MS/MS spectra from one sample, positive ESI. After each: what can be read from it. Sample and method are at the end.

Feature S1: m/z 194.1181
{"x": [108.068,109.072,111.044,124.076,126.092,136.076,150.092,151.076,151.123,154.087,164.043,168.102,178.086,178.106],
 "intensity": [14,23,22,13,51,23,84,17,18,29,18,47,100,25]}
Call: The ion is C11H16NO2+. (p = 0.91). Retention time: 8.7 min.
Annotated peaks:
111.044 C6H7O2+ loss of C5H9N
124.076 C7H10NO+ loss of C4H6O
126.092 C7H12NO+ loss of C4H4O
136.076 C8H10NO+ loss of C3H6O
150.092 C9H12NO+ loss of C2H4O
151.076 C9H11O2+ loss of C2H5N
154.087 C8H12NO2+ loss of C3H4
168.102 C9H14NO2+ loss of C2H2
178.086 C10H12NO2+ loss of CH4

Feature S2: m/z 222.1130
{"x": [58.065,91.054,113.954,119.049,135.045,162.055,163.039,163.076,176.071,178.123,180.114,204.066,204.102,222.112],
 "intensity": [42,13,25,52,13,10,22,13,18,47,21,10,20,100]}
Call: Not annotated. Retention time: 9.0 min.

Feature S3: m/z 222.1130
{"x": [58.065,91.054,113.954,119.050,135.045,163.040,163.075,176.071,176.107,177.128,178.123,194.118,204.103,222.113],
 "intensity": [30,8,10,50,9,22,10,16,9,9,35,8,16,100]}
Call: The ion is C12H16NO3+. (p = 0.99). Retention time: 9.1 min.
Annotated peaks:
58.065 C3H8N+ loss of C9H8O3
91.054 C7H7+ loss of C5H9NO3
119.050 C8H7O+ loss of C4H9NO2
135.045 C8H7O2+ loss of C4H9NO
163.040 C9H7O3+ loss of C3H9N
163.075 C10H11O2+ loss of C2H5NO
176.071 C10H10NO2+ loss of C2H6O
176.107 C11H14NO+ loss of CH2O2
178.123 C11H16NO+ loss of CO2
194.118 C11H16NO2+ loss of CO
204.103 C12H14NO2+ loss of H2O
222.113 precursor

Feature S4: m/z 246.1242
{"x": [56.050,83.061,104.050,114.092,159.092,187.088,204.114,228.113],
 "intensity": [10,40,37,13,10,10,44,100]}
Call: Putatively 4-Acetamidoantipyrine (C13H15N3O2, [M+H]+): CC(=O)Nc1c(C)n(C)n(-c2ccccc2)c1=O. Retention time: 9.1 min.
Annotated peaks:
56.050 C3H6N+ loss of C10H10N2O2
83.061 C4H7N2+ loss of C9H9NO2
104.050 C7H6N+ loss of C6H10N2O2
159.092 C10H11N2+ loss of C3H5NO2
187.088 C11H11N2O+ (*c1c(C)n(C)n(-c2ccccc2)c1=O)
204.114 C11H14N3O+ loss of C2H2O
228.113 C13H14N3O+ loss of H2O

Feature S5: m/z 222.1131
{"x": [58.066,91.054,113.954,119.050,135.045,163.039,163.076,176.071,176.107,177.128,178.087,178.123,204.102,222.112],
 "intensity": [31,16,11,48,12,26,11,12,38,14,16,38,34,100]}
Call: The ion is C12H16NO3+. (p = 1.00). Retention time: 9.1 min.
Annotated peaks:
58.066 C3H8N+ loss of C9H8O3
91.054 C7H7+ loss of C5H9NO3
119.050 C8H7O+ loss of C4H9NO2
135.045 C8H7O2+ loss of C4H9NO
163.039 C9H7O3+ loss of C3H9N
163.076 C10H11O2+ loss of C2H5NO
176.071 C10H10NO2+ loss of C2H6O
176.107 C11H14NO+ loss of CH2O2
178.087 C10H12NO2+ loss of C2H4O
178.123 C11H16NO+ loss of CO2
222.112 precursor

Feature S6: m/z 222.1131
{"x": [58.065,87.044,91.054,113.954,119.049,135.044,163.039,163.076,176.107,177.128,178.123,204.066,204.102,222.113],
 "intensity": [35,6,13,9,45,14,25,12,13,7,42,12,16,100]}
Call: The ion is C12H16NO3+. (p = 0.99). Retention time: 9.2 min.
Annotated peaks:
58.065 C3H8N+ loss of C9H8O3
87.044 C4H7O2+ loss of C8H9NO
91.054 C7H7+ loss of C5H9NO3
119.049 C8H7O+ loss of C4H9NO2
135.044 C8H7O2+ loss of C4H9NO
163.039 C9H7O3+ loss of C3H9N
163.076 C10H11O2+ loss of C2H5NO
176.107 C11H14NO+ loss of CH2O2
178.123 C11H16NO+ loss of CO2
204.102 C12H14NO2+ loss of H2O
222.113 precursor

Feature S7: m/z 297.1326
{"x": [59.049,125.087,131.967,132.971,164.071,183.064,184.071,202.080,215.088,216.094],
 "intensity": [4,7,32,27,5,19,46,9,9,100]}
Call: No confident match or formula. Retention time: 9.3 min.

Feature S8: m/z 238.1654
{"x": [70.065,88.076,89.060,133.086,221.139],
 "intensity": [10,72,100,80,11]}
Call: The ion is C10H24NO5+. (p = 1.00). Retention time: 9.3 min.
Annotated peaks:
70.065 C4H8N+ loss of C6H16O5
88.076 C4H10NO+ loss of C6H14O4
89.060 C4H9O2+ loss of C6H15NO3
133.086 C6H13O3+ loss of C4H11NO2
221.139 C10H21O5+ loss of NH3

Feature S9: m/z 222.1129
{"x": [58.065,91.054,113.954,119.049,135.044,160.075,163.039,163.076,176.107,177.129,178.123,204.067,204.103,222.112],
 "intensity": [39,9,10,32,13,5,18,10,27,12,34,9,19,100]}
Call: The ion is C12H16NO3+. (p = 0.99). Retention time: 9.3 min.
Annotated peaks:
58.065 C3H8N+ loss of C9H8O3
91.054 C7H7+ loss of C5H9NO3
119.049 C8H7O+ loss of C4H9NO2
135.044 C8H7O2+ loss of C4H9NO
160.075 C10H10NO+ loss of C2H6O2
163.039 C9H7O3+ loss of C3H9N
163.076 C10H11O2+ loss of C2H5NO
176.107 C11H14NO+ loss of CH2O2
178.123 C11H16NO+ loss of CO2
204.103 C12H14NO2+ loss of H2O
222.112 precursor

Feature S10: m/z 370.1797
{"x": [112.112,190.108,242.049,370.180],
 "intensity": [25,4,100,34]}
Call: [M+H]+ of C17H27N3O4S: Amisulpride, CCN1CCCC1CNC(=O)c1cc(S(=O)(=O)CC)c(N)cc1OC. Likely class: Benzene and substituted derivatives. (p = 0.90). Retention time: 9.3 min.
Annotated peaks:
112.112 C7H14N+ (*CC1CCCN1CC)
190.108 C8H16NO4+ loss of C9H12N2S
242.049 C10H12NO4S+ (*C(=O)c1cc(S(=O)(=O)CC)c(N)cc1OC)
370.180 precursor
Structure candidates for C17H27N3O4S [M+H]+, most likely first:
Amisulpride, CCN1CCCC1CNC(=O)c1cc(S(=O)(=O)CC)c(N)cc1OC (90%)
not listed (10%)

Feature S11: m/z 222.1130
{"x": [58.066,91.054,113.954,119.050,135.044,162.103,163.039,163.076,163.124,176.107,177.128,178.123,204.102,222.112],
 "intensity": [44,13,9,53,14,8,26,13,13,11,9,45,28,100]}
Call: The ion is C12H16NO3+. (p = 0.99). Retention time: 9.4 min.
Annotated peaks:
58.066 C3H8N+ loss of C9H8O3
91.054 C7H7+ loss of C5H9NO3
119.050 C8H7O+ loss of C4H9NO2
135.044 C8H7O2+ loss of C4H9NO
163.039 C9H7O3+ loss of C3H9N
163.076 C10H11O2+ loss of C2H5NO
176.107 C11H14NO+ loss of CH2O2
178.123 C11H16NO+ loss of CO2
204.102 C12H14NO2+ loss of H2O
222.112 precursor

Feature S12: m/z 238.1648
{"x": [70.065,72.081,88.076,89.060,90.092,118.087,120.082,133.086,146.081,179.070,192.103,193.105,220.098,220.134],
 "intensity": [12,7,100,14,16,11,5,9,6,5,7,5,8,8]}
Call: C10H24NO5+; most likely C10H23NO5 as [M+H]+. No structure assigned. (p = 0.96). Retention time: 9.4 min.
Annotated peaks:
70.065 C4H8N+ loss of C6H16O5
72.081 C4H10N+ loss of C6H14O5
88.076 C4H10NO+ loss of C6H14O4
89.060 C4H9O2+ loss of C6H15NO3
90.092 C4H12NO+ loss of C6H12O4
118.087 C5H12NO2+ loss of C5H12O3
120.082 C8H10N+ loss of C2H14O5
133.086 C6H13O3+ loss of C4H11NO2
Structure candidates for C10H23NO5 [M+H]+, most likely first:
2-[2-[2-[2-(2-aminoethoxy)ethoxy]ethoxy]ethoxy]ethanol, NCCOCCOCCOCCOCCO (7%)
OCCNCCOCCOCCOCCO (6%)
not listed (87%)

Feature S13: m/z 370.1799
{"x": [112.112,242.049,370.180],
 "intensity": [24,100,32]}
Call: C17H27N3O4S, seen as [M+H]+. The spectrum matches Amisulpride, CCN1CCCC1CNC(=O)c1cc(S(=O)(=O)CC)c(N)cc1OC (MSI level 2). Retention time: 9.4 min.
Annotated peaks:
112.112 C7H14N+ (*CC1CCCN1CC)
242.049 C10H12NO4S+ (*C(=O)c1cc(S(=O)(=O)CC)c(N)cc1OC)
370.180 precursor

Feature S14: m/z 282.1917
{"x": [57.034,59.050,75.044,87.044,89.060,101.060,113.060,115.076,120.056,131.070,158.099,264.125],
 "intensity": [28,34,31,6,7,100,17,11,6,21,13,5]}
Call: C12H28NO6+; most likely C12H24O6 as [M+NH4]+. No structure assigned. (p = 0.93). Retention time: 9.4 min.
Annotated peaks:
57.034 C3H5O+
59.050 C3H7O+
75.044 C3H7O2+
87.044 C4H7O2+ loss of C8H21NO4
89.060 C4H9O2+ loss of C8H19NO4
101.060 C5H9O2+ loss of C7H19NO4
113.060 C6H9O2+ loss of C6H19NO4
115.076 C6H11O2+ loss of C6H17NO4
131.070 C6H11O3+ loss of C6H17NO3
Structure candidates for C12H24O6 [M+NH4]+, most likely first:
18-Crown-6, C1COCCOCCOCCOCCOCCO1 (14%)
COCCOCCOCCOCCOCC1CO1 (8%)
2-(methoxymethyl)-1,4,7,10,13-pentaoxacyclopentadecane, COCC1COCCOCCOCCOCCO1 (6%)
not listed (72%)

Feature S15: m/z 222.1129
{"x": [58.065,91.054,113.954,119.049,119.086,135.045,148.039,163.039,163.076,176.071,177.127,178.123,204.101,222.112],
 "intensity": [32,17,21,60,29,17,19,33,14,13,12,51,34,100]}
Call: The ion is C12H16NO3+. (p = 0.99). Retention time: 9.4 min.
Annotated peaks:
58.065 C3H8N+ loss of C9H8O3
91.054 C7H7+ loss of C5H9NO3
119.049 C8H7O+ loss of C4H9NO2
119.086 C9H11+ loss of C3H5NO3
135.045 C8H7O2+ loss of C4H9NO
148.039 C8H6NO2+ loss of C4H10O
163.039 C9H7O3+ loss of C3H9N
163.076 C10H11O2+ loss of C2H5NO
176.071 C10H10NO2+ loss of C2H6O
178.123 C11H16NO+ loss of CO2
222.112 precursor

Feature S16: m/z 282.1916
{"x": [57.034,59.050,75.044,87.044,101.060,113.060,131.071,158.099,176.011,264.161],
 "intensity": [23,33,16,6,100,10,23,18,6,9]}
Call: C12H28NO6+; most likely C12H24O6 as [M+NH4]+. No structure assigned. (p = 0.95). Retention time: 9.5 min.
Annotated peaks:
57.034 C3H5O+
59.050 C3H7O+
75.044 C3H7O2+
87.044 C4H7O2+ loss of C8H21NO4
101.060 C5H9O2+ loss of C7H19NO4
113.060 C6H9O2+ loss of C6H19NO4
131.071 C6H11O3+ loss of C6H17NO3
Structure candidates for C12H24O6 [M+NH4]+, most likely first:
18-Crown-6, C1COCCOCCOCCOCCOCCO1 (14%)
COCCOCCOCCOCCOCC1CO1 (8%)
2-(methoxymethyl)-1,4,7,10,13-pentaoxacyclopentadecane, COCC1COCCOCCOCCOCCO1 (6%)
not listed (72%)

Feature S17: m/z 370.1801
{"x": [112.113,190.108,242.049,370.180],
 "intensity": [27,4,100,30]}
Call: [M+H]+ of C17H27N3O4S: Amisulpride, CCN1CCCC1CNC(=O)c1cc(S(=O)(=O)CC)c(N)cc1OC. Likely class: Benzene and substituted derivatives. (p = 0.90). Retention time: 9.5 min.
Annotated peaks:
112.113 C7H14N+ (*CC1CCCN1CC)
190.108 C8H16NO4+ loss of C9H12N2S
242.049 C10H12NO4S+ (*C(=O)c1cc(S(=O)(=O)CC)c(N)cc1OC)
370.180 precursor
Structure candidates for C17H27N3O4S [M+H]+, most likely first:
Amisulpride, CCN1CCCC1CNC(=O)c1cc(S(=O)(=O)CC)c(N)cc1OC (90%)
not listed (10%)

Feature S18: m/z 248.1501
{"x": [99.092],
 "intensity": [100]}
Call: Not annotated. Retention time: 9.5 min.

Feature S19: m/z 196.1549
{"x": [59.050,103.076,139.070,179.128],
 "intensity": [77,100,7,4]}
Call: 2-(2-(2-ethoxyethoxy)ethoxy)ethanol, COCCOCCOCCOC or a close isomer (C8H18O4, [M+NH4]+). (p = 0.96). Retention time: 9.6 min.
Annotated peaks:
59.050 C3H7O+ loss of C5H15NO3
103.076 C5H11O2+ loss of C3H11NO2
179.128 C8H19O4+ loss of NH3
Structure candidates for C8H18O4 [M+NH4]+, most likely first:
2-(2-(2-ethoxyethoxy)ethoxy)ethanol, COCCOCCOCCOC (46%)
not listed (54%)

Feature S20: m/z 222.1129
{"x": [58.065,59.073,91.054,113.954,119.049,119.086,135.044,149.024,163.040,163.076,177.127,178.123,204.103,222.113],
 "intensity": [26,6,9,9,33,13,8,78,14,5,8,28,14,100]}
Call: The ion is C12H16NO3+. (p = 0.99). Retention time: 9.6 min.
Annotated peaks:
58.065 C3H8N+ loss of C9H8O3
91.054 C7H7+ loss of C5H9NO3
119.049 C8H7O+ loss of C4H9NO2
119.086 C9H11+ loss of C3H5NO3
135.044 C8H7O2+ loss of C4H9NO
149.024 C8H5O3+ loss of C4H11N
163.040 C9H7O3+ loss of C3H9N
163.076 C10H11O2+ loss of C2H5NO
178.123 C11H16NO+ loss of CO2
204.103 C12H14NO2+ loss of H2O
222.113 precursor

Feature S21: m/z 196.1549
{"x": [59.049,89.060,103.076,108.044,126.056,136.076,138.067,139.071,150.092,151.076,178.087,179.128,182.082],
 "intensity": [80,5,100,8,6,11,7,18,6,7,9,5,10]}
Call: 2-(2-(2-ethoxyethoxy)ethoxy)ethanol, COCCOCCOCCOC or a close isomer (C8H18O4, [M+NH4]+). (p = 0.97). Retention time: 9.6 min.
Annotated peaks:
59.049 C3H7O+ loss of C5H15NO3
89.060 C4H9O2+ loss of C4H13NO2
103.076 C5H11O2+ loss of C3H11NO2
179.128 C8H19O4+ loss of NH3
Structure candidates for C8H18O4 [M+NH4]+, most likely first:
2-(2-(2-ethoxyethoxy)ethoxy)ethanol, COCCOCCOCCOC (47%)
not listed (53%)

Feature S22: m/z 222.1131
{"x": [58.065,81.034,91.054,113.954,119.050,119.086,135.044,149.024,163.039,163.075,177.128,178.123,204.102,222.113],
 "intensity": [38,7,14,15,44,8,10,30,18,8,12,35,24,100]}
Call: C12H16NO3+; most likely C12H15NO3 as [M+H]+. No structure assigned. (p = 0.75). Retention time: 9.7 min.
Annotated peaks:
58.065 C3H8N+ loss of C9H8O3
81.034 C5H5O+ loss of C7H11NO2
91.054 C7H7+ loss of C5H9NO3
119.050 C8H7O+ loss of C4H9NO2
119.086 C9H11+ loss of C3H5NO3
135.044 C8H7O2+ loss of C4H9NO
149.024 C8H5O3+ loss of C4H11N
163.039 C9H7O3+ loss of C3H9N
163.075 C10H11O2+ loss of C2H5NO
178.123 C11H16NO+ loss of CO2
204.102 C12H14NO2+ loss of H2O
222.113 precursor

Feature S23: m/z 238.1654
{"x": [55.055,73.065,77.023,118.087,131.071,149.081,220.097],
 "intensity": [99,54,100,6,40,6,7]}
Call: C10H24NO5+; most likely C10H20O5 as [M+NH4]+. No structure assigned. (p = 0.99). Retention time: 9.8 min.
Annotated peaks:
55.055 C4H7+ loss of C6H17NO5
73.065 C4H9O+ loss of C6H15NO4
77.023 C2H5O3+ loss of C8H19NO2
149.081 C6H13O4+ loss of C4H11NO

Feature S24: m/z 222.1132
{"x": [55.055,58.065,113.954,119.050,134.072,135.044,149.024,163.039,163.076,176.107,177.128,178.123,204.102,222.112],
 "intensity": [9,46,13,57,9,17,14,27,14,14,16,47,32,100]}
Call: The ion is C12H16NO3+. (p = 0.99). Retention time: 9.8 min.
Annotated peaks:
55.055 C4H7+ loss of C8H9NO3
58.065 C3H8N+ loss of C9H8O3
119.050 C8H7O+ loss of C4H9NO2
135.044 C8H7O2+ loss of C4H9NO
149.024 C8H5O3+ loss of C4H11N
163.039 C9H7O3+ loss of C3H9N
163.076 C10H11O2+ loss of C2H5NO
176.107 C11H14NO+ loss of CH2O2
178.123 C11H16NO+ loss of CO2
204.102 C12H14NO2+ loss of H2O
222.112 precursor

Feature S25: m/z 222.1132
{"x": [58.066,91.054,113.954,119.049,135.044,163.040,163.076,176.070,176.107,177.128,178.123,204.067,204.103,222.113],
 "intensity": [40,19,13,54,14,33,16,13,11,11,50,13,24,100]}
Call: The ion is C12H16NO3+. (p = 0.99). Retention time: 9.9 min.
Annotated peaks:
58.066 C3H8N+ loss of C9H8O3
91.054 C7H7+ loss of C5H9NO3
119.049 C8H7O+ loss of C4H9NO2
135.044 C8H7O2+ loss of C4H9NO
163.040 C9H7O3+ loss of C3H9N
163.076 C10H11O2+ loss of C2H5NO
176.107 C11H14NO+ loss of CH2O2
178.123 C11H16NO+ loss of CO2
204.103 C12H14NO2+ loss of H2O
222.113 precursor

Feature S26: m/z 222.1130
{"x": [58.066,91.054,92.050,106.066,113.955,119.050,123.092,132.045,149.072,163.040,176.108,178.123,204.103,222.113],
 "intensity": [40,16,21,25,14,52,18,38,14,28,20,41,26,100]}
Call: The ion is C12H16NO3+. (p = 0.99). Retention time: 9.9 min.
Annotated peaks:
58.066 C3H8N+ loss of C9H8O3
91.054 C7H7+ loss of C5H9NO3
92.050 C6H6N+ loss of C6H10O3
106.066 C7H8N+ loss of C5H8O3
119.050 C8H7O+ loss of C4H9NO2
132.045 C8H6NO+ loss of C4H10O2
163.040 C9H7O3+ loss of C3H9N
176.108 C11H14NO+ loss of CH2O2
178.123 C11H16NO+ loss of CO2
204.103 C12H14NO2+ loss of H2O
222.113 precursor

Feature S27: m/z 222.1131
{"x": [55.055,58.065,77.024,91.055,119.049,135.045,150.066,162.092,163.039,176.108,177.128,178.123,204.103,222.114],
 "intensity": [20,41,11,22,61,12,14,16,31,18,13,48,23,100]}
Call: The ion is C12H16NO3+. (p = 0.99). Retention time: 10.0 min.
Annotated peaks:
55.055 C4H7+ loss of C8H9NO3
58.065 C3H8N+ loss of C9H8O3
77.024 C2H5O3+ loss of C10H11N
91.055 C7H7+ loss of C5H9NO3
119.049 C8H7O+ loss of C4H9NO2
135.045 C8H7O2+ loss of C4H9NO
162.092 C10H12NO+ loss of C2H4O2
163.039 C9H7O3+ loss of C3H9N
176.108 C11H14NO+ loss of CH2O2
178.123 C11H16NO+ loss of CO2
204.103 C12H14NO2+ loss of H2O
222.114 precursor

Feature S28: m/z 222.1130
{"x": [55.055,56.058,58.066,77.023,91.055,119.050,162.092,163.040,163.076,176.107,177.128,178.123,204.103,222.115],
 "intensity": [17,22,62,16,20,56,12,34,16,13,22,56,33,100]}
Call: Unknown. Retention time: 10.1 min.

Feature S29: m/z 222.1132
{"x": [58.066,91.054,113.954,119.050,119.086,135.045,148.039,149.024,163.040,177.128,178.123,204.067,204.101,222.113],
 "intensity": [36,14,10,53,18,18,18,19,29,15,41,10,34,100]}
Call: The ion is C12H16NO3+. (p = 0.99). Retention time: 10.2 min.
Annotated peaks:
58.066 C3H8N+ loss of C9H8O3
91.054 C7H7+ loss of C5H9NO3
119.050 C8H7O+ loss of C4H9NO2
119.086 C9H11+ loss of C3H5NO3
135.045 C8H7O2+ loss of C4H9NO
148.039 C8H6NO2+ loss of C4H10O
149.024 C8H5O3+ loss of C4H11N
163.040 C9H7O3+ loss of C3H9N
178.123 C11H16NO+ loss of CO2
222.113 precursor

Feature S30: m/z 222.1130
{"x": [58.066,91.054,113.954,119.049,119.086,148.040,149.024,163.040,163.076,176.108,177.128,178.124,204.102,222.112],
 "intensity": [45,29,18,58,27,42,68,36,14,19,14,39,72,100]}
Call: The ion is C12H16NO3+. (p = 0.99). Retention time: 10.2 min.
Annotated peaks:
58.066 C3H8N+ loss of C9H8O3
91.054 C7H7+ loss of C5H9NO3
119.049 C8H7O+ loss of C4H9NO2
119.086 C9H11+ loss of C3H5NO3
148.040 C8H6NO2+ loss of C4H10O
149.024 C8H5O3+ loss of C4H11N
163.040 C9H7O3+ loss of C3H9N
163.076 C10H11O2+ loss of C2H5NO
176.108 C11H14NO+ loss of CH2O2
178.124 C11H16NO+ loss of CO2
204.102 C12H14NO2+ loss of H2O
222.112 precursor

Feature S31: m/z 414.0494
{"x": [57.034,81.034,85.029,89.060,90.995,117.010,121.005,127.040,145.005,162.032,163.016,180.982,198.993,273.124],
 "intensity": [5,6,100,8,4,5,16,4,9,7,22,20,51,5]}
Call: C12H19Cl3O8, [M+NH4]+: Sucralose or an isomer (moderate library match). OCC1OC(OC2(CCl)OC(CCl)C(O)C2O)C(O)C(O)C1Cl. Retention time: 10.2 min.
Annotated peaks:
85.029 C4H5O2+
121.005 C4H6ClO2+
127.040 C6H7O3+
145.005 C6H6ClO2+
162.032 C6H9ClNO2+
163.016 C6H8ClO3+
180.982 C6H7Cl2O2+
198.993 C6H9Cl2O3+

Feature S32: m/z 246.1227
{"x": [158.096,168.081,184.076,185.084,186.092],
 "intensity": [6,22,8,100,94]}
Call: No annotation. Retention time: 10.3 min.

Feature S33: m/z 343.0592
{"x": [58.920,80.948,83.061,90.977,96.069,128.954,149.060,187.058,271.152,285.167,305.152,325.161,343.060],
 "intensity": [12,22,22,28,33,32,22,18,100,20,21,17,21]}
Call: Unassigned. Retention time: 10.4 min.

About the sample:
Acquired on: Q Exactive
Study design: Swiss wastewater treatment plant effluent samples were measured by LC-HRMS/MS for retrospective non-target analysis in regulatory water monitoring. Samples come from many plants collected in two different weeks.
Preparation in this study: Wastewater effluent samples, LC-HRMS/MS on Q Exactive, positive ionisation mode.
Material: wastewater effluent
Method: positive mode LC-MS/MS Q Exactive
Title: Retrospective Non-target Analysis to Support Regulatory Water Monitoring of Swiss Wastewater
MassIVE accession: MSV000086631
